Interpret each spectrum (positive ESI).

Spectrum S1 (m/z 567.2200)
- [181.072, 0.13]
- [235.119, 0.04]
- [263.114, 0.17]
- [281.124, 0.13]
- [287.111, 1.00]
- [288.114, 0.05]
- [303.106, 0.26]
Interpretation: Not annotated. Elutes at 2.3 min.

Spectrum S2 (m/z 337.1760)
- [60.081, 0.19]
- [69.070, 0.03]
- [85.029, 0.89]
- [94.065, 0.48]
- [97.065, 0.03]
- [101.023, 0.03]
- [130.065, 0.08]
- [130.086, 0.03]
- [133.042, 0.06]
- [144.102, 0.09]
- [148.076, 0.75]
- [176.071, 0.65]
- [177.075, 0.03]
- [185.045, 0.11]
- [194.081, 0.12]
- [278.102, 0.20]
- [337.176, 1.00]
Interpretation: C17H25N2O5+; most likely C17H24N2O5 as [M+H]+. No structure assigned. Elutes at 2.3 min.
Assigned peaks: 60.081 C3H10N+ | 85.029 C4H5O2+ | 94.065 C6H8N+ | 130.065 C9H8N+ | 144.102 C7H14NO2+ | 148.076 C9H10NO+ | 176.071 C10H10NO2+ | 185.045 C8H9O5+ | 194.081 C10H12NO3+ | 278.102 C14H16NO5+ (loss of C3H9N) | 337.176 C17H25N2O5+ (precursor)
Chance of each structure for C17H24N2O5 [M+H]+: C[N+](C)(C)CC(CC(=O)[O-])OC(=O)CCC(=O)Nc1ccccc1 (in silico) (0.22) | other (0.78)

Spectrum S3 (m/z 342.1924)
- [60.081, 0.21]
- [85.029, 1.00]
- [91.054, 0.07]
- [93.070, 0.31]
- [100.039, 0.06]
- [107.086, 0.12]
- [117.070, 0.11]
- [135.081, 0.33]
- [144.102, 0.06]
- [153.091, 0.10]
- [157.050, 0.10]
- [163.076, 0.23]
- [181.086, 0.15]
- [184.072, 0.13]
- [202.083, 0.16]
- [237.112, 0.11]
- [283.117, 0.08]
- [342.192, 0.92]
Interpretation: acylcarnitine; CAR 10:3;O2; C17H27NO6; [M+H]+. The places of the oxygens and of any double bond are not determined. Elutes at 2.3 min.
Assigned peaks: 60.081 C3H10N+ | 85.029 C4H5O2+ | 91.054 C7H7+ | 93.070 C7H9+ | 100.039 C4H6NO2+ | 107.086 C8H11+ | 117.070 C9H9+ | 135.081 C9H11O+ | 144.102 C7H14NO2+ | 153.091 C9H13O2+ | 157.050 C7H9O4+ | 163.076 C10H11O2+ | 181.086 C10H13O3+ | 237.112 C13H17O4+ | 283.117 C14H19O6+ (loss of C3H9N) | 342.192 C17H28NO6+ (precursor)

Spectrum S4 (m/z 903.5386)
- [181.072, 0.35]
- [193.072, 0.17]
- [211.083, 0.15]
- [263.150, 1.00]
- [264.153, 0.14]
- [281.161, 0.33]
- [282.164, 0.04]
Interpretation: Not annotated. Elutes at 2.3 min.

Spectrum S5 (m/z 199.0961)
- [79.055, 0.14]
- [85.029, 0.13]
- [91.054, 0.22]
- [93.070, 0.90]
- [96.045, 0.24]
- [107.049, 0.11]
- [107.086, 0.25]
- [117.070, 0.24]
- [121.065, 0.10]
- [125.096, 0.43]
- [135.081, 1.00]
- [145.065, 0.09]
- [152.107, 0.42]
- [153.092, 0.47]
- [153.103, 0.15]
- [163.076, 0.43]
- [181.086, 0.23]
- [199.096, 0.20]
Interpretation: C10H15O4+; most likely C10H14O4 as [M+H]+. No structure assigned. Elutes at 2.4 min.
Assigned peaks: 79.055 C6H7+ | 85.029 C4H5O2+ | 91.054 C7H7+ | 93.070 C7H9+ | 107.049 C7H7O+ (loss of C3H8O3) | 107.086 C8H11+ (loss of C2H4O4) | 117.070 C9H9+ (loss of CH6O4) | 121.065 C8H9O+ (loss of C2H6O3) | 125.096 C8H13O+ (loss of C2H2O3) | 135.081 C9H11O+ (loss of CH2O2 + H2O) | 145.065 C10H9O+ (loss of 3 H2O) | 153.092 C9H13O2+ (loss of CH2O2) | 163.076 C10H11O2+ (loss of 2 H2O) | 181.086 C10H13O3+ (loss of H2O) | 199.096 C10H15O4+ (precursor)

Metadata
Species: Homo sapiens
Instrument: Q Exactive
Study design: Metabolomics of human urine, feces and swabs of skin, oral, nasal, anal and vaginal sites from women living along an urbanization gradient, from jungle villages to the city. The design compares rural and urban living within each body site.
Material: urine
Clinical group: healthy
Method: C18 positive ESI, Q Exactive
Extract: methanol
Dataset: Amerindians UrbanizationGradient
Tags: feces, urine, skin, urban
